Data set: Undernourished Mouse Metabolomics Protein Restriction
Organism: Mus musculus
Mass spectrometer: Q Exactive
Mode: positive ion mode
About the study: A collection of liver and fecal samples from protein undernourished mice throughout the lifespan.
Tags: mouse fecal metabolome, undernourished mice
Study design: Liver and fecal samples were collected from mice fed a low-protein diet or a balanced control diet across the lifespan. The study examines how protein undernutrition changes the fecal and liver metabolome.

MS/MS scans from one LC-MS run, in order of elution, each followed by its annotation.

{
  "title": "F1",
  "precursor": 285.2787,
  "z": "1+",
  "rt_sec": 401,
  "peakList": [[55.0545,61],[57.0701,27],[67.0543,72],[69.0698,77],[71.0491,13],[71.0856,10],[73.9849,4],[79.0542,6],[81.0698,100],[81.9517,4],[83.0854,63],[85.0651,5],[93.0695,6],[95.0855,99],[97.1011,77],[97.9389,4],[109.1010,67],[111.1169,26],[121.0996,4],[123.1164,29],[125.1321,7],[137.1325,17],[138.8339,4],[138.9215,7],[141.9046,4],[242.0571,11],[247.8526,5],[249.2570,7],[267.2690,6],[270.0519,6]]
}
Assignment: Composition C18H37O2+; not identified further. Likely class: Fatty Acyls. (p = 1.00).
Fragment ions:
- 55.0545 = C4H7+
- 57.0701 = C4H9+
- 67.0543 = C5H7+
- 69.0698 = C5H9+
- 71.0491 = C4H7O+
- 71.0856 = C5H11+
- 79.0542 = C6H7+
- 81.0698 = C6H9+
- 83.0854 = C6H11+
- 85.0651 = C5H9O+
- 93.0695 = C7H9+
- 95.0855 = C7H11+
- 97.1011 = C7H13+
- 109.1010 = C8H13+
- 111.1169 = C8H15+
- 123.1164 = C9H15+
- 125.1321 = C9H17+
- 137.1325 = C10H17+
- 249.2570 = C18H33+
- 267.2690 = C18H35O+

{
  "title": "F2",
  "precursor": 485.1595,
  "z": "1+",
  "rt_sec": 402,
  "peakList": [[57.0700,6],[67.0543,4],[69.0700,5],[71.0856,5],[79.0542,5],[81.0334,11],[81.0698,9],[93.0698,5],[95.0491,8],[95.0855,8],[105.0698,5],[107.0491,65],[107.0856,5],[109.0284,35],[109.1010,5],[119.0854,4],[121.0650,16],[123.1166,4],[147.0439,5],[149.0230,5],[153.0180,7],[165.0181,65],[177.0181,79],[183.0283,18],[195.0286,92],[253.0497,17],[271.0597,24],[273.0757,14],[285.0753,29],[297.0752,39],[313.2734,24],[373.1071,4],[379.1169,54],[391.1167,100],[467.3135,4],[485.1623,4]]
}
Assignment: Ion C29H25O7+, likely [M+H]+ of C29H24O7; structure open. (p = 0.99).
Fragment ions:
- 57.0700 = C4H9+
- 67.0543 = C5H7+
- 69.0700 = C5H9+
- 71.0856 = C5H11+
- 79.0542 = C6H7+
- 81.0334 = C5H5O+
- 81.0698 = C6H9+
- 93.0698 = C7H9+
- 95.0491 = C6H7O+
- 95.0855 = C7H11+
- 105.0698 = C8H9+
- 107.0491 = C7H7O+
- 107.0856 = C8H11+
- 109.0284 = C6H5O2+
- 109.1010 = C8H13+
- 119.0854 = C9H11+
- 121.0650 = C8H9O+
- 147.0439 = C9H7O2+
- 149.0230 = C8H5O3+
- 153.0180 = C7H5O4+
- 165.0181 = C8H5O4+
- 177.0181 = C9H5O4+
- 183.0283 = C8H7O5+
- 195.0286 = C9H7O5+
- 253.0497 = C15H9O4+
- 271.0597 = C15H11O5+
- 273.0757 = C15H13O5+
- 285.0753 = C16H13O5+
- 297.0752 = C17H13O5+
- 373.1071 = C23H17O5+
- 379.1169 = C22H19O6+
- 391.1167 = C23H19O6+
- 485.1623 = C29H25O7+ precursor

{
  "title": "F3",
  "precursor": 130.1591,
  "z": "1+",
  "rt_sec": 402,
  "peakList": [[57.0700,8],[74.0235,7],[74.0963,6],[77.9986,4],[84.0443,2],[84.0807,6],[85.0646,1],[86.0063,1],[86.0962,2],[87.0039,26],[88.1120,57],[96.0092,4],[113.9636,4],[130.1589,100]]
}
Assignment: Composition C8H20N+; not identified further. (p = 1.00).
Fragment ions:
- 57.0700 = C4H9+
- 74.0963 = C4H12N+
- 88.1120 = C5H14N+
- 130.1589 = C8H20N+ precursor
